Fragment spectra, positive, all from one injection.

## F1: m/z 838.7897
149.022 <23.77>; 165.091 <2.66> = C10H13O2+; 184.073 <1.44>; 205.087 <2.12>; 209.076 <1.43>; 253.255 <1.68>; 371.168 <2.29>; 429.208 <3.33>
429.239 <12.72>; 429.320 <4.66> = C24H45O6+; 429.354 <2.33> = C25H49O5+; 429.383 <3.29>; 537.499 <4.90>; 551.503 <35.69> = C35H67O4+; 565.519 <27.03> = C36H69O4+; 579.532 <23.03> = C37H71O4+
579.565 <4.68>; 593.544 <1.93>; 653.533 <4.73>; 761.520 <1.82>; 773.528 <2.21>; 791.565 <1.86>; 838.786 <100.00> = C52H104NO6+ precursor
Call: Level 3: TG 49:0 | C52H100O6 | [M+NH4]+. Only the total of carbons and double bonds is known. RT = 10.7 min

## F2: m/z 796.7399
495.439 <3.52> = C31H59O4+; 523.472 <71.83> = C33H63O4+; 537.486 <4.87> = C34H65O4+; 551.504 <40.58> = C35H67O4+; 796.739 <100.00> = C49H98NO6+ precursor
Call: Level 3: TG 46:0 | C49H94O6 | [M+NH4]+. Sum composition; the individual chains are not resolved. RT = 10.3 min

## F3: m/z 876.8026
551.503 <3.36> = C35H67O4+; 575.504 <14.90> = C37H67O4+; 577.519 <38.11> = C37H69O4+; 579.535 <13.32> = C37H71O4+; 603.535 <29.64> = C39H71O4+; 605.550 <3.04> = C39H73O4+; 855.744 <8.51>; 859.775 <1.92> = C55H103O6+ loss of NH3
876.801 <100.00> = C55H106NO6+ precursor
Call: Lipid: TG 52:2 (C55H102O6, [M+NH4]+). RT = 10.6 min

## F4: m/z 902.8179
289.252 <1.44> = C20H33O+; 551.501 <0.90> = C35H67O4+; 575.505 <1.02> = C37H67O4+; 577.512 <2.96>; 579.533 <11.55> = C37H71O4+; 601.517 <15.73> = C39H69O4+; 603.533 <14.61> = C39H71O4+; 605.549 <5.50> = C39H73O4+
629.549 <12.09> = C41H73O4+; 867.780 <1.43> = C57H103O5+ loss of H2O + NH3; 881.758 <22.25>; 885.792 <5.17> = C57H105O6+ loss of NH3; 902.816 <100.00> = C57H108NO6+ precursor
Call: Level 3: TG 54:3 | C57H104O6 | [M+NH4]+. RT = 10.6 min

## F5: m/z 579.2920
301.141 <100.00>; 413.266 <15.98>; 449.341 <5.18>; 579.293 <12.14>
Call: The ion is C32H44NaO8+. RT = 11.3 min

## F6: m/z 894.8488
579.535 <53.81> = C37H71O4+; 607.566 <76.95> = C39H75O4+; 894.849 <100.00> = C56H112NO6+ precursor
Call: [M+NH4]+ of TG 53:0, C56H108O6 (rule-based lipid annotation). Sum composition; the individual chains are not resolved. RT = 11.1 min

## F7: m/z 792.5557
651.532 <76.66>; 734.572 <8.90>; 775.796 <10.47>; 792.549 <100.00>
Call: Fragments are those of a phosphatidylethanolamine. Mass fits PE 40:6, C45H78NO8P, as [M+H]+. RT = 11.0 min

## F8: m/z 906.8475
577.515 <5.33> = C37H69O4+; 579.533 <12.36> = C37H71O4+; 605.551 <38.75> = C39H73O4+; 607.565 <15.88> = C39H75O4+; 633.581 <11.63> = C41H77O4+; 635.595 <2.13> = C41H79O4+; 885.789 <22.63>; 901.770 <11.97>
906.851 <100.00> = C57H112NO6+ precursor
Call: triacylglycerol; TG 54:1; C57H108O6; [M+NH4]+. Only the total of carbons and double bonds is known. RT = 11.0 min

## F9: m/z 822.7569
523.473 <16.14> = C33H63O4+; 549.488 <47.00> = C35H65O4+; 551.504 <25.98> = C35H67O4+; 563.504 <1.90> = C36H67O4+; 577.520 <14.10> = C37H69O4+; 796.738 <3.35> = C49H98NO6+ loss of C2H2; 801.698 <15.16>; 822.755 <100.00> = C51H100NO6+ precursor
Call: [M+NH4]+ of TG 48:1, C51H96O6 (rule-based lipid annotation). RT = 10.3 min

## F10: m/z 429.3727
149.095 <1.93> = C10H13O+; 163.111 <3.89> = C11H15O+; 165.090 <20.03> = C10H13O2+; 175.111 <1.28> = C12H15O+; 177.090 <2.42> = C11H13O2+; 191.106 <2.76> = C12H15O2+; 201.126 <0.91> = C14H17O+; 205.122 <3.06> = C13H17O2+
219.138 <1.74> = C14H19O2+; 233.152 <1.08> = C15H21O2+; 303.231 <0.85> = C20H31O2+; 317.248 <0.86> = C21H33O2+; 371.164 <1.90>; 401.339 <1.60> = C27H45O2+ loss of C2H4; 411.363 <1.46> = C29H47O+ loss of H2O; 429.373 <100.00> = C29H49O2+ precursor
Call: The ion is C29H49O2+. Class: Prenol lipids. RT = 11.5 min

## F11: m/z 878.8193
551.504 <4.06> = C35H67O4+; 577.518 <46.53> = C37H69O4+; 579.534 <43.87> = C37H71O4+; 605.550 <39.82> = C39H73O4+; 857.758 <5.11>; 860.773 <2.63>; 878.816 <100.00> = C55H108NO6+ precursor
Call: Lipid: TG 52:1 (C55H104O6, [M+NH4]+). Sum composition; the individual chains are not resolved. RT = 10.8 min

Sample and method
Source: Mus musculus
Time: 1 year old
Sex: female
Genotype: ABCA1/ABCG1 double knockout, macrophage specific (LysM Cre)
Method: QTOF positive mode
Material: retinal tissue
Study: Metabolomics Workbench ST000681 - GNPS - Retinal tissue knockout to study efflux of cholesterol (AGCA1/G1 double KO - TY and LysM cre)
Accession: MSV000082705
